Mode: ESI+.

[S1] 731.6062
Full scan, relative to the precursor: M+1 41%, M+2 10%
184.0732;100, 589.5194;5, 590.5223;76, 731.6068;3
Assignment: The ion is C41H84N2O6P+. Class: Sphingolipids. Observed at 7.3 min. CE 23.

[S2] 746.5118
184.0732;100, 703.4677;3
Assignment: The ion is C41H74NNaO7P+. Class: Glycerophospholipids. Another ion of the same compound would help confirm this. Observed at 7.4 min. CE 23.

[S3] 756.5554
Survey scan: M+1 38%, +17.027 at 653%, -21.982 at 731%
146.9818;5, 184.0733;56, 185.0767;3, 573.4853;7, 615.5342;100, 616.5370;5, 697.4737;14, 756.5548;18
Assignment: The ion is C42H79NO8P+. Class: Glycerophospholipids. Observed at 7.5 min. CE 23.

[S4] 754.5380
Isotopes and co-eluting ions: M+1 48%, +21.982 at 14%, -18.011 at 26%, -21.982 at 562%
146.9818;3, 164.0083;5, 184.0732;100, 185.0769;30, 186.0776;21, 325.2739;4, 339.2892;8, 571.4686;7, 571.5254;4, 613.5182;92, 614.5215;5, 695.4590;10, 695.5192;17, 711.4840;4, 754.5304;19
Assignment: The ion is C42H77NO8P+. Class: Glycerophospholipids. Observed at 7.3 min. CE 23.

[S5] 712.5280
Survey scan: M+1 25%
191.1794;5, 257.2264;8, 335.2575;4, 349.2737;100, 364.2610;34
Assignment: The ion is C40H75NO7P+. Observed at 7.5 min. CE 23.

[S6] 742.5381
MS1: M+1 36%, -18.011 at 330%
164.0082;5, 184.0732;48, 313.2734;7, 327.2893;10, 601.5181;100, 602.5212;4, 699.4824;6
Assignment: The ion is C41H77NO8P+. Class: Glycerophospholipids. Observed at 7.5 min. CE 23.

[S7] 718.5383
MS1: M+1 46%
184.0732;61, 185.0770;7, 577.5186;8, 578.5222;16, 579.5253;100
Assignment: The ion is C39H77NO8P+. Class: Glycerophospholipids. Observed at 7.4 min. CE 23.

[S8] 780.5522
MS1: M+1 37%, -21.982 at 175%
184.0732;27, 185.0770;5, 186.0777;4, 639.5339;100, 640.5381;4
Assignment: The ion is C44H79NO8P+. Class: Glycerophospholipids. Observed at 7.5 min. CE 23.

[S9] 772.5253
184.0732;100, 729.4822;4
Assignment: The ion is C43H76NNaO7P+. Class: Glycerophospholipids. Another ion of the same compound would help confirm this. Observed at 7.5 min. CE 23.

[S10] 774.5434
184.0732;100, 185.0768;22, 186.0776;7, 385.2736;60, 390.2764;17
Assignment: The ion is C45H77NO7P+. Observed at 7.5 min. CE 23.

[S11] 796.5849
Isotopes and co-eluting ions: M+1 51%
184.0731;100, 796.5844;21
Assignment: Likely formula C45H82NO8P ([M+H]+, ion C45H83NO8P+). Class: Glycerophospholipids. Observed at 7.4 min. CE 23.

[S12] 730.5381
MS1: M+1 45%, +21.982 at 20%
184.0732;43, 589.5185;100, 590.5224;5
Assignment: The ion is C40H77NO8P+. Class: Glycerophospholipids. Observed at 7.3 min. CE 23.

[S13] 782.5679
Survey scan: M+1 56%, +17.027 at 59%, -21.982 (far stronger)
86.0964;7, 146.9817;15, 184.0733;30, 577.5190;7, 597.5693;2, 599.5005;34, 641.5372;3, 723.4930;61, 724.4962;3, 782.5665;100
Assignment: Lipid PC 34:1 (C42H82NO8P, [M+Na]+); chains and positions are not fixed. Observed at 7.4 min. CE 23.

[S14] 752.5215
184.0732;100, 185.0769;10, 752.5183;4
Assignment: The ion is C40H76NNaO8P+. Class: Glycerophospholipids. Another ion of the same compound would help confirm this. Observed at 7.3 min. CE 23.

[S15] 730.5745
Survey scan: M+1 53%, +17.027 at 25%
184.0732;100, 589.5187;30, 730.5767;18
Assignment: The ion is C41H81NO7P+. Class: Glycerophospholipids. Observed at 7.5 min. CE 23.

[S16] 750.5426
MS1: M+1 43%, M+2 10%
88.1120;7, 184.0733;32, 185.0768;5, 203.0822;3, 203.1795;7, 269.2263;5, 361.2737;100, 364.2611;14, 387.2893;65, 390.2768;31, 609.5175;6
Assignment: The ion is C43H77NO7P+. Observed at 7.5 min. CE 23.

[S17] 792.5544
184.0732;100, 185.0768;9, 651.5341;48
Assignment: The ion is C45H79NO8P+. Class: Glycerophospholipids. Observed at 7.6 min. CE 23.

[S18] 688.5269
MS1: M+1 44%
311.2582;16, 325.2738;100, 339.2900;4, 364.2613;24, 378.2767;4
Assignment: Likely formula C38H74NO7P ([M+H]+, ion C38H75NO7P+). Class: Glycerophospholipids. Observed at 7.5 min. CE 23.

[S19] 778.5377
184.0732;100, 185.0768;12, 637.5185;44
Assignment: The ion is C44H77NO8P+. Observed at 7.3 min. CE 23.

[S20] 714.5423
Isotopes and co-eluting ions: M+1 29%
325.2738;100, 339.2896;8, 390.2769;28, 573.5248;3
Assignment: The ion is C40H77NO7P+. Observed at 7.6 min. CE 23.

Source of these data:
Species: Homo sapiens
Instrument: Thermo Orbitrap Exploris 240
Time: 24 hours post infection
Treatment: mock infection
Material: cultured fibroblast cells
Strain: HFF-hTERT fibroblasts
Sample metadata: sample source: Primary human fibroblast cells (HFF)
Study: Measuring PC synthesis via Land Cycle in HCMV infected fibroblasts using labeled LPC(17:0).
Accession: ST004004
